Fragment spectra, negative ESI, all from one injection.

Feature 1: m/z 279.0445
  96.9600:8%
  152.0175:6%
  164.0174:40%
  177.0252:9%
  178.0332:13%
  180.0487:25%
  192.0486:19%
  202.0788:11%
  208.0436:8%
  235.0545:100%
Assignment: Likely formula C12H12N2O4S ([M-H]-, ion C12H11N2O4S-). Estimated probability 0.96.
Fragment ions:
96.9600 HO4S- (loss of C12H10N2)
152.0175 C7H6NOS- (loss of C5H5NO3)
164.0174 C8H6NOS- (loss of C4H5NO3)
178.0332 C9H8NOS- (loss of C3H3NO3)
180.0487 C9H10NOS- (loss of C3HNO3)
192.0486 C10H10NOS- (loss of C2HNO3)
208.0436 C10H10NO2S- (loss of C2HNO2)
235.0545 C11H11N2O2S- (loss of CO2)
Structure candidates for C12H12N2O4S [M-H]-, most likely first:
0.31 Cn1c(=O)n(CC(=O)O)c(=O)c2c3c(sc21)CCC3
0.06 CN(CC(=O)O)C(=O)c1ccc2c(c1)NC(=O)CS2
0.05 CC(NC(=O)c1ccc2c(c1)NC(=O)CS2)C(=O)O
0.58 other

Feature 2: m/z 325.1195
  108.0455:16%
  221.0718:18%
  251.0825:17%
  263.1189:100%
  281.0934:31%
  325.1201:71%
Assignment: The ion is C18H17N2O4-. Estimated probability 1.00.
Fragment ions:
108.0455 C6H6NO-
221.0718 C14H9N2O- (loss of C4H8O3)
251.0825 C15H11N2O2- (loss of C3H6O2)
263.1189 C17H15N2O- (loss of CH2O3)
281.0934 C16H13N2O3- (loss of C2H4O)
325.1201 C18H17N2O4- (precursor)

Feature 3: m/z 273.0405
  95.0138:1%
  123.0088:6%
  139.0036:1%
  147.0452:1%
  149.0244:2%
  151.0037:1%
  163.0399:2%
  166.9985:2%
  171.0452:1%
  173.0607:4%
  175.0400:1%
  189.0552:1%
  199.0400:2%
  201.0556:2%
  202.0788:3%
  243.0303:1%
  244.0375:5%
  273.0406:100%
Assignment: The ion is C14H9O6-. Estimated probability 1.00.
Fragment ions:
95.0138 C5H3O2- (loss of C9H6O4)
149.0244 C8H5O3- (loss of C6H4O3)
171.0452 C11H7O2- (loss of C3H2O4)
173.0607 C11H9O2- (loss of C3O4)
175.0400 C10H7O3- (loss of C4H2O3)
189.0552 C11H9O3- (loss of C3O3)
199.0400 C12H7O3- (loss of C2H2O3)
201.0556 C12H9O3- (loss of C2O3)
243.0303 C13H7O5- (loss of CH2O)
244.0375 C13H8O5-•
273.0406 C14H9O6- (precursor)

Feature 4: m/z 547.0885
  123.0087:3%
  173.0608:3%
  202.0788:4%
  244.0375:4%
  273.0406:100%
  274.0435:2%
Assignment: The ion is C28H19O12-. Estimated probability 0.97.
Fragment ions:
273.0406 C14H9O6-

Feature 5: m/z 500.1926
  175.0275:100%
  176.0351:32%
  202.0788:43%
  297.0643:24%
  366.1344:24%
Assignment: Ion formula probably C26H30NO9-. Estimated probability 0.60.
Fragment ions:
175.0275 C9H5NO3-•
176.0351 C9H6NO3-
297.0643 C16H11NO5-•
366.1344 C21H20NO5- (loss of C5H10O4)

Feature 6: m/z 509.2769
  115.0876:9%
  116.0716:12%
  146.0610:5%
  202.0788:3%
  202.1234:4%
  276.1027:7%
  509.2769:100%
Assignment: Likely formula C28H38N4O5 ([M-H]-, ion C28H37N4O5-). Estimated probability 0.99.
Fragment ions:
115.0876 C5H11N2O-
116.0716 C5H10NO2-
146.0610 C9H8NO-
202.1234 C13H16NO-
276.1027 C18H14NO2-
509.2769 C28H37N4O5- (precursor)
Structure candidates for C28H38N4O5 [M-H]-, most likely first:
0.19 CC(C)C(N)C(=O)NC(Cc1ccccc1)C(=O)NC(Cc1ccccc1)C(=O)NC(C(=O)O)C(C)C (in silico)
0.81 other

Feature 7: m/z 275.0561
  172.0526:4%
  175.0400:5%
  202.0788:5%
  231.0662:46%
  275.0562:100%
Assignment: Likely formula C14H12O6 ([M-H]-, ion C14H11O6-). Estimated probability 0.90.
Fragment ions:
175.0400 C10H7O3- (loss of C4H4O3)
231.0662 C13H11O4- (loss of CO2)
275.0562 C14H11O6- (precursor)

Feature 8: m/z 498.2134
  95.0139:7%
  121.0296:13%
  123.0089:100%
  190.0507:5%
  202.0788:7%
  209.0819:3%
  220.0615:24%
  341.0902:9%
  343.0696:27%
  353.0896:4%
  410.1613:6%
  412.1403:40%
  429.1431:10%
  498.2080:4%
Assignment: Ion formula probably C27H32NO8-. Estimated probability 0.53.
Fragment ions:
95.0139 C5H3O2-
121.0296 C7H5O2-
190.0507 C10H8NO3-
220.0615 C11H10NO4-
343.0696 C17H13NO7-•
410.1613 C23H24NO6- (loss of C4H8O2)
412.1403 C22H22NO7- (loss of C5H10O)
498.2080 C27H32NO8- (precursor)
Structure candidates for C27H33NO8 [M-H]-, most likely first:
0.16 COC(=O)C1C(=O)C2=C(CC1C)NC(C)=C(C(=O)OC1CCCC1)C2c1cc(OC)c(O)c(OC)c1
0.84 other

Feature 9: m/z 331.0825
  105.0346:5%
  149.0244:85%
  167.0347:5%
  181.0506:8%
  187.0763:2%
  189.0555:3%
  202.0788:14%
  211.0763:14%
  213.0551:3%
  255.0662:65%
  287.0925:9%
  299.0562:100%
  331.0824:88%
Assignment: Likely formula C17H16O7 ([M-H]-, ion C17H15O7-). Estimated probability 1.00.
Fragment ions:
105.0346 C7H5O-
149.0244 C8H5O3- (loss of C9H10O4)
167.0347 C8H7O4- (loss of C9H8O3)
181.0506 C9H9O4- (loss of C8H6O3)
211.0763 C14H11O2- (loss of C3H4O5)
255.0662 C15H11O4- (loss of C2H4O3)
287.0925 C16H15O5- (loss of CO2)
299.0562 C16H11O6- (loss of CH4O)
331.0824 C17H15O7- (precursor)
Structure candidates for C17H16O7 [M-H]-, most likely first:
0.15 COC(=O)c1c(C)cc(Oc2cc(O)cc(C)c2C(=O)O)cc1O
0.05 sulochrin, COC(=O)c1cc(O)cc(OC)c1C(=O)c1c(O)cc(C)cc1O
0.05 COC(=O)c1c(C)cc(Oc2cc(C)cc(O)c2O)cc1C(=O)O
0.04 Pseudopithoether B, COC(=O)c1c(C)cc(O)cc1Oc1cc(O)cc(C)c1C(=O)O
0.71 other

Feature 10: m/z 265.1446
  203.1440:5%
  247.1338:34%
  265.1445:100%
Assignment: Likely formula C15H22O4 ([M-H]-, ion C15H21O4-). Estimated probability 0.95.
Fragment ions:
203.1440 C14H19O- (loss of CH2O3)
247.1338 C15H19O3- (loss of H2O)
265.1445 C15H21O4- (precursor)

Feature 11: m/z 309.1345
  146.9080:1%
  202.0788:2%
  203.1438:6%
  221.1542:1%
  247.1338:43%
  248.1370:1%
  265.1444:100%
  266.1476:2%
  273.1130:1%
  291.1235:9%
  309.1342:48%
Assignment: Likely formula C16H22O6 ([M-H]-, ion C16H21O6-). Estimated probability 0.99.
Fragment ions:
203.1438 C14H19O- (loss of C2H2O5)
247.1338 C15H19O3- (loss of CH2O3)
265.1444 C15H21O4- (loss of CO2)
291.1235 C16H19O5- (loss of H2O)
309.1342 C16H21O6- (precursor)
Structure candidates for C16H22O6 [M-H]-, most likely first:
0.08 2-[3,5-bis(carboxymethyl)-1-adamantyl]acetic acid, O=C(O)CC12CC3CC(CC(=O)O)(C1)CC(CC(=O)O)(C3)C2
0.04 2-[2,2-bis(carboxymethyl)-1-adamantyl]acetic acid, O=C(O)CC12CC3CC(CC(C3)C1(CC(=O)O)CC(=O)O)C2
0.04 5-[4-(4-carboxybutyl)-2,5-dihydroxyphenyl]pentanoic acid, O=C(O)CCCCc1cc(O)c(CCCCC(=O)O)cc1O
0.04 O=C(O)CCCCCCCCc1cc(O)cc(O)c1C(=O)O (in silico)
0.80 other

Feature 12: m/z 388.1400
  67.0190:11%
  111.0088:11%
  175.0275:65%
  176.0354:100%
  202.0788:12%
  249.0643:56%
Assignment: Best formula C20H23NO7 as [M-H]-; not identified further.
Fragment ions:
67.0190 C4H3O-
111.0088 C5H3O3-
175.0275 C9H5NO3-•
176.0354 C9H6NO3-
249.0643 C12H11NO5-•

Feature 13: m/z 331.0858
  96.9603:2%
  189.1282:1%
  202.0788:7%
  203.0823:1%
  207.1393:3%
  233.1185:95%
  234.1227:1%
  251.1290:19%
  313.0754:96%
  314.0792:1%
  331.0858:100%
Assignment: Ion formula probably C14H19O7S-. Estimated probability 0.78.
Fragment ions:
233.1185 C14H17O3- (loss of H2O4S)
251.1290 C14H19O4- (loss of SO3)
313.0754 C14H17O6S- (loss of H2O)
331.0858 C14H19O7S- (precursor)
Structure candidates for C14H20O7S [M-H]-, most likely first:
0.10 O=C(O)CCCCCCc1cccc(OS(=O)(=O)O)c1CO (in silico)
0.90 other

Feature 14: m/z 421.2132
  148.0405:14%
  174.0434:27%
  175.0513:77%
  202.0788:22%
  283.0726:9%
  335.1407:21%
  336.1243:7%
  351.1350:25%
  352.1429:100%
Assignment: Likely formula C25H30N2O4 ([M-H]-, ion C25H29N2O4-). Estimated probability 0.82.
Fragment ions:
148.0405 C8H6NO2-
174.0434 C9H6N2O2-•
175.0513 C9H7N2O2-
283.0726 C15H11N2O4- (loss of C10H18)
335.1407 C20H19N2O3- (loss of C5H10O)
336.1243 C20H18NO4- (loss of C5H11N)
351.1350 C20H19N2O4- (loss of C5H10)
352.1429 C20H20N2O4-•

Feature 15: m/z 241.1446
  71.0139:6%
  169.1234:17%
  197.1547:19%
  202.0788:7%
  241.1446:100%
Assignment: The ion is C13H21O4-. Estimated probability 1.00.
Fragment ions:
71.0139 C3H3O2- (loss of C10H18O2)
169.1234 C10H17O2- (loss of C3H4O2)
197.1547 C12H21O2- (loss of CO2)
241.1446 C13H21O4- (precursor)

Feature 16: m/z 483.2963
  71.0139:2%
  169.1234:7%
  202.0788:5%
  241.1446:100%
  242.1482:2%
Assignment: The ion is C26H43O8-. Estimated probability 0.99.
Fragment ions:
169.1234 C10H17O2-
241.1446 C13H21O4-

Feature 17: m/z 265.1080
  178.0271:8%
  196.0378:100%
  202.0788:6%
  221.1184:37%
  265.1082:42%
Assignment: Likely formula C14H18O5 ([M-H]-, ion C14H17O5-). Estimated probability 0.98.
Fragment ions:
196.0378 C9H8O5-•
221.1184 C13H17O3- (loss of CO2)
265.1082 C14H17O5- (precursor)

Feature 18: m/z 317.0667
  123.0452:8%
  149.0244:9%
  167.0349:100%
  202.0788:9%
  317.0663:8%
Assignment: Cc1cc(O)cc(O)c1C(=O)Oc1cc(O)cc(C)c1C(=O)O or a close isomer (C16H14O7, [M-H]-). Estimated probability 0.95.
Fragment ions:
123.0452 C7H7O2- (loss of C9H6O5)
149.0244 C8H5O3- (loss of C8H8O4)
167.0349 C8H7O4- (loss of C8H6O3)
317.0663 C16H13O7- (precursor)
Structure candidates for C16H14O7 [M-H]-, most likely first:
0.30 Lecanoric Acid, Cc1cc(OC(=O)c2c(C)cc(O)cc2O)cc(O)c1C(=O)O
0.08 Cc1cc(O)cc(O)c1C(=O)Oc1cc(O)cc(C)c1C(=O)O
0.62 other

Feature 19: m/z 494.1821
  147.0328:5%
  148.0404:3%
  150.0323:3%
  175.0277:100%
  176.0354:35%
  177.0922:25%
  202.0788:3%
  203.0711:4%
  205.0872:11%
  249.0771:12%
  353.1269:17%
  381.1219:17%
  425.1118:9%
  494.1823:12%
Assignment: Level 4: C27H29NO8 | [M-H]-.
Fragment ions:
175.0277 C9H5NO3-•
176.0354 C9H6NO3-
177.0922 C11H13O2-
205.0872 C12H13O3-
249.0771 C13H13O5-
353.1269 C20H19NO5-•
381.1219 C21H19NO6-•
494.1823 C27H28NO8- (precursor)

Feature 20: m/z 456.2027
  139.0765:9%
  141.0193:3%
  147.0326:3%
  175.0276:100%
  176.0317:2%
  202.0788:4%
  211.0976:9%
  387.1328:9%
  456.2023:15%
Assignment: Ion formula probably C25H30NO7-. Estimated probability 0.51.
Fragment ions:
139.0765 C8H11O2-
175.0276 C9H5NO3-•
211.0976 C11H15O4-
456.2023 C25H30NO7- (precursor)
Structure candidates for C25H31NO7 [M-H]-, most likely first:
0.11 COc1ccc2[nH]cc(C(=O)OC3OC4OC5(C)CCC6C(C)CCC(C3C)C46OO5)c2c1
0.89 other

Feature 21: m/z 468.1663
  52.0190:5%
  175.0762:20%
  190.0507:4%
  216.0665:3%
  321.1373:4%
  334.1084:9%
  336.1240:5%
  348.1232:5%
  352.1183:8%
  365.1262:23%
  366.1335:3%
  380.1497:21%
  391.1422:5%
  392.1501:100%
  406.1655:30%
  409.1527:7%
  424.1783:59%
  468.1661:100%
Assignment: The ion is C25H26NO8-. Estimated probability 0.98.
Fragment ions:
52.0190 C3H2N-
175.0762 C11H11O2-
190.0507 C10H8NO3-
334.1084 C20H16NO4- (loss of C5H10O4)
336.1240 C20H18NO4- (loss of C5H8O4)
348.1232 C21H18NO4- (loss of C4H8O4)
352.1183 C20H18NO5- (loss of C5H8O3)
365.1262 C21H19NO5-•
380.1497 C22H22NO5- (loss of C3H4O3)
392.1501 C23H22NO5- (loss of C2H4O3)
406.1655 C24H24NO5- (loss of CH2O3)
468.1661 C25H26NO8- (precursor)

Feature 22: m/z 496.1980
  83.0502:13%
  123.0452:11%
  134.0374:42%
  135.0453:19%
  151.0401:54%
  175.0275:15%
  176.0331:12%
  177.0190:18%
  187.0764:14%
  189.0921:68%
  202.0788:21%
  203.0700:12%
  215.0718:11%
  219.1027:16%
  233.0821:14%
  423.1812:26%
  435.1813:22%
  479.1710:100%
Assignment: Formula C27H31NO8 ([M-H]-), rings plus double bonds: 13. No structure assigned.
Fragment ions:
83.0502 C5H7O-
123.0452 C7H7O2-
134.0374 C8H6O2-•
135.0453 C8H7O2-
151.0401 C8H7O3-
175.0275 C9H5NO3-•
177.0190 C9H5O4-
187.0764 C12H11O2-
189.0921 C12H13O2-
215.0718 C13H11O3-
219.1027 C13H15O3-
233.0821 C13H13O4-
423.1812 C25H27O6- (loss of C2H3NO2)
435.1813 C26H27O6- (loss of CH3NO2)
479.1710 C27H27O8- (loss of NH3)

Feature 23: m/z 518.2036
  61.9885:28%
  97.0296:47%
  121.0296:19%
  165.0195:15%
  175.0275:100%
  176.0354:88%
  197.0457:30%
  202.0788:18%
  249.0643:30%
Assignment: The ion is best explained as C26H32NO10-.
Fragment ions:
97.0296 C5H5O2-
121.0296 C7H5O2-
165.0195 C8H5O4-
175.0275 C9H5NO3-•
176.0354 C9H6NO3-
197.0457 C9H9O5-
249.0643 C12H11NO5-•

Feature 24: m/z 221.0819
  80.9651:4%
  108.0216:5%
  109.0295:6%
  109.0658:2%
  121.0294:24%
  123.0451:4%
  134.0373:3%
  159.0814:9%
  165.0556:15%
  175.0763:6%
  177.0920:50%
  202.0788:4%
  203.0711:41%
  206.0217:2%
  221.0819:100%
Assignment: The ion is C12H13O4-. Estimated probability 1.00.
Fragment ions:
108.0216 C6H4O2-•
109.0295 C6H5O2- (loss of C6H8O2)
109.0658 C7H9O- (loss of C5H4O3)
121.0294 C7H5O2- (loss of C5H8O2)
123.0451 C7H7O2- (loss of C5H6O2)
159.0814 C11H11O- (loss of CH2O3)
165.0556 C9H9O3- (loss of C3H4O)
175.0763 C11H11O2- (loss of CH2O2)
177.0920 C11H13O2- (loss of CO2)
203.0711 C12H11O3- (loss of H2O)
221.0819 C12H13O4- (precursor)

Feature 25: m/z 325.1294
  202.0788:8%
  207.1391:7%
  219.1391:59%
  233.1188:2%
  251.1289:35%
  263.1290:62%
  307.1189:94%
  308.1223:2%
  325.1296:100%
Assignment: Likely formula C16H22O7 ([M-H]-, ion C16H21O7-). Estimated probability 0.98.
Fragment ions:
207.1391 C13H19O2- (loss of C3H2O5)
219.1391 C14H19O2- (loss of C2H2O5)
251.1289 C14H19O4- (loss of C2H2O3)
263.1290 C15H19O4- (loss of CH2O3)
307.1189 C16H19O6- (loss of H2O)
325.1296 C16H21O7- (precursor)

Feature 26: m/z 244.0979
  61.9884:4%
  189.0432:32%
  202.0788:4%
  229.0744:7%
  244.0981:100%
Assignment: The ion is C14H14NO3-. Estimated probability 0.99.
Fragment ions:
189.0432 C10H7NO3-•
229.0744 C13H11NO3-•
244.0981 C14H14NO3- (precursor)

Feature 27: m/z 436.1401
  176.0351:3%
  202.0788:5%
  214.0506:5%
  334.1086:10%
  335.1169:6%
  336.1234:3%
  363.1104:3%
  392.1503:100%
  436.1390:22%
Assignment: Ion formula probably C24H22NO7-. Estimated probability 0.58.
Fragment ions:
214.0506 C12H8NO3-
334.1086 C20H16NO4- (loss of C4H6O3)
392.1503 C23H22NO5- (loss of CO2)
436.1390 C24H22NO7- (precursor)

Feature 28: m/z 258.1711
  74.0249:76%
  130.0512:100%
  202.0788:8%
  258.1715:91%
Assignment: Likely formula C13H25NO4 ([M-H]-, ion C13H24NO4-). Estimated probability 0.99.
Fragment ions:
74.0249 C2H4NO2- (loss of C11H20O2)
130.0512 C5H8NO3- (loss of C8H16O)
258.1715 C13H24NO4- (precursor)

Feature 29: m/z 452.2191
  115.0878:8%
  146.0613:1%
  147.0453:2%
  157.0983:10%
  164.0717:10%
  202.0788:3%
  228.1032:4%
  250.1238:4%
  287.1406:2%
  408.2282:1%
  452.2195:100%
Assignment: The ion is C25H30N3O5-. Estimated probability 1.00.
Fragment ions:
115.0878 C5H11N2O-
146.0613 C9H8NO-
147.0453 C9H7O2-
157.0983 C7H13N2O2-
164.0717 C9H10NO2-
228.1032 C14H14NO2-
250.1238 C17H16NO-
287.1406 C16H19N2O3- (loss of C9H11NO2)
408.2282 C24H30N3O3- (loss of CO2)
452.2195 C25H30N3O5- (precursor)
